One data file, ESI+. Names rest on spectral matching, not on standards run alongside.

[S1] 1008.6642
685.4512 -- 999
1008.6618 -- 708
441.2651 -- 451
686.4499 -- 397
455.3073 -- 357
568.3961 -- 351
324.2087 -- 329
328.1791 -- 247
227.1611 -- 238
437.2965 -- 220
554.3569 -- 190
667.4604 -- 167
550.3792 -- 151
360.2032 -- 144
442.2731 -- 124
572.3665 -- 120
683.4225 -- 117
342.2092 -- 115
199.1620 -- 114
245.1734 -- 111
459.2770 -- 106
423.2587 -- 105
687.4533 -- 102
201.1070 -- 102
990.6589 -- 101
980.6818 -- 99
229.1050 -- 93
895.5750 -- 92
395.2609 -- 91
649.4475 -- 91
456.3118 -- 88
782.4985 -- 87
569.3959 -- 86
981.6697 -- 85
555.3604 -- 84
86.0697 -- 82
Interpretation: C51H90N7O13+ fits the precursor and fragments; [M+H]+ of C51H89N7O13. Structure not assigned. RT 360 s.
Peak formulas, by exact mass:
- 227.1611 C9H19N6O+
- 229.1050 C7H13N6O3+
- 324.2087 C22H28O2+•
- 328.1791 C19H24N2O3+•
- 342.2092 C10H28N7O6+
- 360.2032 C18H26N5O3+
- 395.2609 C15H35N6O6+
- 441.2651 C28H33N4O+
- 442.2731 C30H36NO2+
- 569.3959 C34H53N2O5+
- 572.3665 C27H50N5O8+
- 683.4225 C34H59N4O10+
- 686.4499 C37H60N5O7+
- 895.5750 C45H79N6O12+
- 1008.6618 precursor

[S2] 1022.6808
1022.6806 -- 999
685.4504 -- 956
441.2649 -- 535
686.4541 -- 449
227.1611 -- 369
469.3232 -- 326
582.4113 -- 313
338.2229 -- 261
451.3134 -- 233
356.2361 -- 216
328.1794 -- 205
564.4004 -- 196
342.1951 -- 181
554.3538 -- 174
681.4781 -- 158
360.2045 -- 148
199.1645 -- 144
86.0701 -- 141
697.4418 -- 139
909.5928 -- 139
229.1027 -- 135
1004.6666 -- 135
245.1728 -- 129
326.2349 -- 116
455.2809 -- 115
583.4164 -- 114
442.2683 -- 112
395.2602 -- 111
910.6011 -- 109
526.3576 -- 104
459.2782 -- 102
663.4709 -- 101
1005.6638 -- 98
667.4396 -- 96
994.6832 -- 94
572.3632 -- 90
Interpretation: Ion C52H92N7O13+; neutral C52H91N7O13, RDBE 11; structure open. RT 365 s.
Peak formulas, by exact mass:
- 227.1611 C9H19N6O+
- 229.1027 C6H17N2O7+
- 245.1728 C9H21N6O2+
- 326.2349 C19H28N5+
- 338.2229 C21H28N3O+
- 356.2361 C26H30N+
- 395.2602 C15H35N6O6+
- 451.3134 C20H43N4O7+
- 469.3232 C20H45N4O8+
- 697.4418 C40H61N2O8+
- 994.6832 C51H92N7O12+ loss of CO
- 1004.6666 C52H90N7O12+ loss of H2O
- 1022.6806 precursor

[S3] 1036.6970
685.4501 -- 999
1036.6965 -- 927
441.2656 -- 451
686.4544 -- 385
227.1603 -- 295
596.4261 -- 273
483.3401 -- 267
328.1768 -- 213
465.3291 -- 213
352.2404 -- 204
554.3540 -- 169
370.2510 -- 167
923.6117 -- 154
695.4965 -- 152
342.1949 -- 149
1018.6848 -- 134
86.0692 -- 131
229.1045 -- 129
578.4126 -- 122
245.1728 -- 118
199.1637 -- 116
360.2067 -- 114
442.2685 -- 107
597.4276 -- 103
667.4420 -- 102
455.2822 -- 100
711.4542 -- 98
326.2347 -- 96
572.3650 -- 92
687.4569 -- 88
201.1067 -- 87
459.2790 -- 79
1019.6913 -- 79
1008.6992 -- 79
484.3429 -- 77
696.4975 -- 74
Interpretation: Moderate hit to Surfactin C, CC(C)CCCCCCCCCC1CC(=O)NC(CCC(=O)O)C(=O)NC(CC(C)C)C(=O)NC(CC(C)C)C(=O)NC(C(C)C)C(=O)NC(CC(=O)O)C(=O)NC(CC(C)C)C(=O)NC(CC(C)C)C(=O)O1; C53H93N7O13 as [M+H]+. The formula is firmer than the structure. Branching and double-bond position are not determined by this spectrum. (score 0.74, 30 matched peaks). RT 373 s.
Peak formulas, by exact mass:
- 455.2822 C17H39N6O8+
- 465.3291 C21H45N4O7+
- 578.4126 C27H56N5O8+
- 596.4261 C32H58N3O7+
- 923.6117 C52H83N4O10+
- 1036.6965 precursor

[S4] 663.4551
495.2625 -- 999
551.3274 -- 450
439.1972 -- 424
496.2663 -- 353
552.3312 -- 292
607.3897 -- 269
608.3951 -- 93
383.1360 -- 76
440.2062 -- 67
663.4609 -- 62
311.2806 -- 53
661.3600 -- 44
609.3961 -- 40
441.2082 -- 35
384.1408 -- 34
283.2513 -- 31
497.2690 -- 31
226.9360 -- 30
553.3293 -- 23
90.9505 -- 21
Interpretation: [M+H]+ of Tris(2,4-di-tert-butylphenyl)phosphate (C42H63O4P); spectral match. c1(C(C)(C)C)ccc(OP(=O)(Oc2ccc(C(C)(C)C)cc2C(C)(C)C)Oc2ccc(C(C)(C)C)cc2C(C)(C)C)c(C(C)(C)C)c1. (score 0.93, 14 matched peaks). RT 504 s.
Peak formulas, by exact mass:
- 551.3274 C34H48O4P+
- 607.3897 C38H56O4P+ loss of C4H8
- 663.4609 precursor

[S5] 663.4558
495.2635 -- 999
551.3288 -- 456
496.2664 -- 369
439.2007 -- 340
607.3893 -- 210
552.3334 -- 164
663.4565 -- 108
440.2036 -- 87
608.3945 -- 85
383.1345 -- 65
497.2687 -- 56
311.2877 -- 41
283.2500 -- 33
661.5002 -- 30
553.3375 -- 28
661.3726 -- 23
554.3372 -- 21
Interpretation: Neutral formula C42H63O4P ([M+H]+); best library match Tris(2,4-di-tert-butylphenyl)phosphate, SMILES CC(C)(C)c1ccc(OP(=O)(Oc2ccc(C(C)(C)C)cc2C(C)(C)C)Oc2ccc(C(C)(C)C)cc2C(C)(C)C)c(C(C)(C)C)c1. Stereochemistry is not determined. (Organic acids and derivatives / Organic phosphoric acids and derivatives). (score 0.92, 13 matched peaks). RT 507 s.
Peak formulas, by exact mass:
- 551.3288 C34H48O4P+
- 607.3893 C38H56O4P+ loss of C4H8
- 663.4565 precursor

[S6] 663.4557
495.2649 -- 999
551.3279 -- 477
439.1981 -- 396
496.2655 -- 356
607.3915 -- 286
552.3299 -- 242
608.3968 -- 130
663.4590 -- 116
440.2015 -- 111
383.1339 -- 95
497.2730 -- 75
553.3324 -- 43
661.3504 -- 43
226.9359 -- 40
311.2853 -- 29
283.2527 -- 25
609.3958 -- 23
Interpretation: [M+H]+ of Tris(2,4-di-tert-butylphenyl)phosphate (C42H63O4P); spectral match. CC(C)(C)c1ccc(OP(=O)(Oc2ccc(C(C)(C)C)cc2C(C)(C)C)Oc2ccc(C(C)(C)C)cc2C(C)(C)C)c(C(C)(C)C)c1. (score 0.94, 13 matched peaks). RT 508 s.
Peak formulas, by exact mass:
- 495.2649 C30H40O4P+
- 551.3279 C34H48O4P+
- 607.3915 C38H56O4P+ loss of C4H8
- 663.4590 precursor

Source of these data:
Species: Micrococcus sp.
MS platform: impact HD
Preparation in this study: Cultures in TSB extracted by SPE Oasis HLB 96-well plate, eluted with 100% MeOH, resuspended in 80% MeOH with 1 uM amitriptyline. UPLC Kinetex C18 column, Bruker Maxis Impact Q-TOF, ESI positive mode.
Material: culture extract of skin isolate
Medium: TSB
Setting: human skin isolate
Extract: SPE HLB, 100% MeOH elution
Data set: Human Skin Microbiome Isolates
